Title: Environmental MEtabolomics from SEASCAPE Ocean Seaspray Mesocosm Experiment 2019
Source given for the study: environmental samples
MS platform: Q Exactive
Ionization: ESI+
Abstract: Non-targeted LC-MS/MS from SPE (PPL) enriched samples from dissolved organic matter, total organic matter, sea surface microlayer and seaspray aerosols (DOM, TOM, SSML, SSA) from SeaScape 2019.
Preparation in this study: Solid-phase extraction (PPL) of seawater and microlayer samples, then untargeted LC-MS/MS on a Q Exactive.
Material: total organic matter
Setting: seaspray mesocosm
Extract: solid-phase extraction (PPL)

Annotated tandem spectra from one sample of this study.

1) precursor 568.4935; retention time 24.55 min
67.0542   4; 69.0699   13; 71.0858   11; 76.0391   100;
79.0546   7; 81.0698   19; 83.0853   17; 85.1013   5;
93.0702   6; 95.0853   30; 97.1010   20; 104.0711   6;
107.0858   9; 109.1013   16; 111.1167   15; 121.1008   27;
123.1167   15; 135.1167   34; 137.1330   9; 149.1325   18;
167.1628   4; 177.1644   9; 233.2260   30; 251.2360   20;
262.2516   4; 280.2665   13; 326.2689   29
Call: The ion is C34H66NO5+.
Annotated peaks: 326.2689 = C19H36NO3+; 251.2360 = C17H31O+; 233.2260 = C17H29+; 177.1644 = C13H21+; 149.1325 = C11H17+; 137.1330 = C10H17+; 135.1167 = C10H15+; 123.1167 = C9H15+; 121.1008 = C9H13+; 111.1167 = C8H15+; 109.1013 = C8H13+; 107.0858 = C8H11+; 104.0711 = C4H10NO2+; 97.1010 = C7H13+; 95.0853 = C7H11+; 93.0702 = C7H9+; 85.1013 = C6H13+; 83.0853 = C6H11+; 81.0698 = C6H9+; 79.0546 = C6H7+; 76.0391 = C2H6NO2+; 71.0858 = C5H11+; 69.0699 = C5H9+; 67.0542 = C5H7+

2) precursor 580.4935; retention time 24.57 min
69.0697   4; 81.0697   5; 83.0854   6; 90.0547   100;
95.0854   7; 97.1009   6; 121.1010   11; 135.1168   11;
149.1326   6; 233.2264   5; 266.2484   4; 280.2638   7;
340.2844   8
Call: The ion is C35H66NO5+.
Annotated peaks: 340.2844 = C20H38NO3+; 280.2638 = C18H34NO+; 266.2484 = C17H32NO+; 233.2264 = C17H29+; 149.1326 = C11H17+; 135.1168 = C10H15+; 121.1010 = C9H13+; 97.1009 = C7H13+; 95.0854 = C7H11+; 90.0547 = C3H8NO2+; 83.0854 = C6H11+; 81.0697 = C6H9+; 69.0697 = C5H9+

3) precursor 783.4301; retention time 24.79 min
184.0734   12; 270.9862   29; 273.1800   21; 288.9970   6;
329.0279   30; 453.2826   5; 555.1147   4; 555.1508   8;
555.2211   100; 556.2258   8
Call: No confident match or formula.

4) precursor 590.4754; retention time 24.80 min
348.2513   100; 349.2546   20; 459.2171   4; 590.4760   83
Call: C34H65NNaO5+; most likely C34H65NO5 as [M+Na]+. No structure assigned.
Chance of each structure for C34H65NO5 [M+Na]+: CC(C)CCCCCCCCCCCC(=O)OC(CCCCCCCCCCCC(C)C)CC(=O)NCC(=O)O (30%); NAGly 15:0/17:0, CCCCCCCCCCCCCCC(=O)OC(CCCCCCCC)CCCCCCCC(=O)NCC(=O)O (19%); CCCCCCCCCCCCCCC(CC(=O)NCC(=O)O)OC(=O)CCCCCCCCCCCC(C)C (6%); other (45%)
Annotated peaks: 590.4760 = C34H65NNaO5+ precursor; 348.2513 = C19H35NNaO3+

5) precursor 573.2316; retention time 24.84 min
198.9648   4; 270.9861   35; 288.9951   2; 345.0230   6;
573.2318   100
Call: No confident match or formula.

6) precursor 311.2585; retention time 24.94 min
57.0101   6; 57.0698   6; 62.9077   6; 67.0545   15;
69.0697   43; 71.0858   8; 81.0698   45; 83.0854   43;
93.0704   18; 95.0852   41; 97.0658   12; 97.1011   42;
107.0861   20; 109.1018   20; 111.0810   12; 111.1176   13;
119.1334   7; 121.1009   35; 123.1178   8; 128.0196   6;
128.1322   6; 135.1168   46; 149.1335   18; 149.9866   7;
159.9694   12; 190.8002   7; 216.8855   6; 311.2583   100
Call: The ion is C19H35O3+.
Annotated peaks: 311.2583 = C19H35O3+ precursor; 135.1168 = C10H15+; 121.1009 = C9H13+; 111.1176 = C8H15+; 111.0810 = C7H11O+; 109.1018 = C8H13+; 107.0861 = C8H11+; 97.1011 = C7H13+; 95.0852 = C7H11+; 93.0704 = C7H9+; 83.0854 = C6H11+; 81.0698 = C6H9+; 71.0858 = C5H11+; 69.0697 = C5H9+; 67.0545 = C5H7+; 57.0698 = C4H9+

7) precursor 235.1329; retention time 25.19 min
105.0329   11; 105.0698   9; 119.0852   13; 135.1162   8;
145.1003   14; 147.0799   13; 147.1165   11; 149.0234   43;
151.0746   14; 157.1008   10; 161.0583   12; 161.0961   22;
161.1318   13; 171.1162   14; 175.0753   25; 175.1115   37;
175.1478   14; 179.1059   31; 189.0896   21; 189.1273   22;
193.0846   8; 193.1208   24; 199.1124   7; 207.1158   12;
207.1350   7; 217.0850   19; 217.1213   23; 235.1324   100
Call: The ion is C14H19O3+.
Annotated peaks: 235.1324 = C14H19O3+ precursor; 217.1213 = C14H17O2+; 199.1124 = C14H15O+; 189.1273 = C13H17O+; 179.1059 = C11H15O2+; 175.1115 = C12H15O+; 175.0753 = C11H11O2+; 171.1162 = C13H15+; 161.1318 = C12H17+; 161.0961 = C11H13O+; 157.1008 = C12H13+; 151.0746 = C9H11O2+; 149.0234 = C8H5O3+; 147.1165 = C11H15+; 147.0799 = C10H11O+; 145.1003 = C11H13+; 135.1162 = C10H15+; 119.0852 = C9H11+; 105.0698 = C8H9+; 105.0329 = C7H5O+

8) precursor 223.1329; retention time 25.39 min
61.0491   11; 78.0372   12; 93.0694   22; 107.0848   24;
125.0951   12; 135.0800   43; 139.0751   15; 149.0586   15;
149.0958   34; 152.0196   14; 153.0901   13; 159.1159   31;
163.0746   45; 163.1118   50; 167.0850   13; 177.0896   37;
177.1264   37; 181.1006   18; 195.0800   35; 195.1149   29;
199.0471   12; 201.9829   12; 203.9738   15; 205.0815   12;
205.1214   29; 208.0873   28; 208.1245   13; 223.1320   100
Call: The ion is C13H19O3+.
Annotated peaks: 223.1320 = C13H19O3+ precursor; 205.1214 = C13H17O2+; 177.1264 = C12H17O+; 163.1118 = C11H15O+; 163.0746 = C10H11O2+; 159.1159 = C12H15+; 153.0901 = C9H13O2+; 149.0958 = C10H13O+; 149.0586 = C9H9O2+; 139.0751 = C8H11O2+; 135.0800 = C9H11O+; 125.0951 = C8H13O+; 107.0848 = C8H11+; 93.0694 = C7H9+

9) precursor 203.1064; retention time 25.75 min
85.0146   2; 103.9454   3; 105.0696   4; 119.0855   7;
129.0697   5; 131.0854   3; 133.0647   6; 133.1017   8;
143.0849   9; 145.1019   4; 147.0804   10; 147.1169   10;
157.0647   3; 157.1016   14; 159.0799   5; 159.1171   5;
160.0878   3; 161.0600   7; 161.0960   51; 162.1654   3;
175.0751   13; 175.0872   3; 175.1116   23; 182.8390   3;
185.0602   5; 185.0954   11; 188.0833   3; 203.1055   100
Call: The ion is C13H15O2+.
Annotated peaks: 203.1055 = C13H15O2+ precursor; 185.0954 = C13H13O+; 175.1116 = C12H15O+; 175.0751 = C11H11O2+; 161.0960 = C11H13O+; 161.0600 = C10H9O2+; 159.1171 = C12H15+; 159.0799 = C11H11O+; 157.1016 = C12H13+; 157.0647 = C11H9O+; 147.1169 = C11H15+; 147.0804 = C10H11O+; 145.1019 = C11H13+; 143.0849 = C11H11+; 133.1017 = C10H13+; 133.0647 = C9H9O+; 131.0854 = C10H11+; 129.0697 = C10H9+; 119.0855 = C9H11+; 105.0696 = C8H9+

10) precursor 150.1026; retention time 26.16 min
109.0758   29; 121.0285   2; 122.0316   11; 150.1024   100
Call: The ion is C8H12N3+.
Annotated peaks: 150.1024 = C8H12N3+ precursor; 109.0758 = C6H9N2+

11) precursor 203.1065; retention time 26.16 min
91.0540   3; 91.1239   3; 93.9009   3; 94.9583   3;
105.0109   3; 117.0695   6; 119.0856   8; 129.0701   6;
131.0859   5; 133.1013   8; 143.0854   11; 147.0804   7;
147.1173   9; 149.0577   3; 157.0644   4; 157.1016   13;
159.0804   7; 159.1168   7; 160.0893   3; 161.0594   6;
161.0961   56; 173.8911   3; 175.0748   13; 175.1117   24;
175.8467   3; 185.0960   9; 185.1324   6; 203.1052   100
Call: The ion is C13H15O2+.
Annotated peaks: 203.1052 = C13H15O2+ precursor; 185.0960 = C13H13O+; 175.1117 = C12H15O+; 175.0748 = C11H11O2+; 161.0961 = C11H13O+; 161.0594 = C10H9O2+; 159.1168 = C12H15+; 159.0804 = C11H11O+; 157.1016 = C12H13+; 157.0644 = C11H9O+; 147.1173 = C11H15+; 147.0804 = C10H11O+; 143.0854 = C11H11+; 133.1013 = C10H13+; 131.0859 = C10H11+; 129.0701 = C10H9+; 119.0856 = C9H11+; 117.0695 = C9H9+; 91.0540 = C7H7+

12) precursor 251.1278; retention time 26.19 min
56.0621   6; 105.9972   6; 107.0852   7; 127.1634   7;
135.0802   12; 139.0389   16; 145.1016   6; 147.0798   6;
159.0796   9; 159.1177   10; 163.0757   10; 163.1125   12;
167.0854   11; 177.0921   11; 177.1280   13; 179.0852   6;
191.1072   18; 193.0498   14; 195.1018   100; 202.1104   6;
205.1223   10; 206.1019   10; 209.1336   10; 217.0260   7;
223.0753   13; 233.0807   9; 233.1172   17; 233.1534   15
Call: The ion is C14H19O4+.
Annotated peaks: 233.1172 = C14H17O3+; 205.1223 = C13H17O2+; 195.1018 = C11H15O3+; 193.0498 = C10H9O4+; 191.1072 = C12H15O2+; 179.0852 = C14H11+; 177.1280 = C12H17O+; 167.0854 = C13H11+; 163.1125 = C11H15O+; 163.0757 = C10H11O2+; 159.0796 = C11H11O+; 147.0798 = C10H11O+; 145.1016 = C11H13+; 139.0389 = C7H7O3+; 135.0802 = C9H11O+; 107.0852 = C8H11+
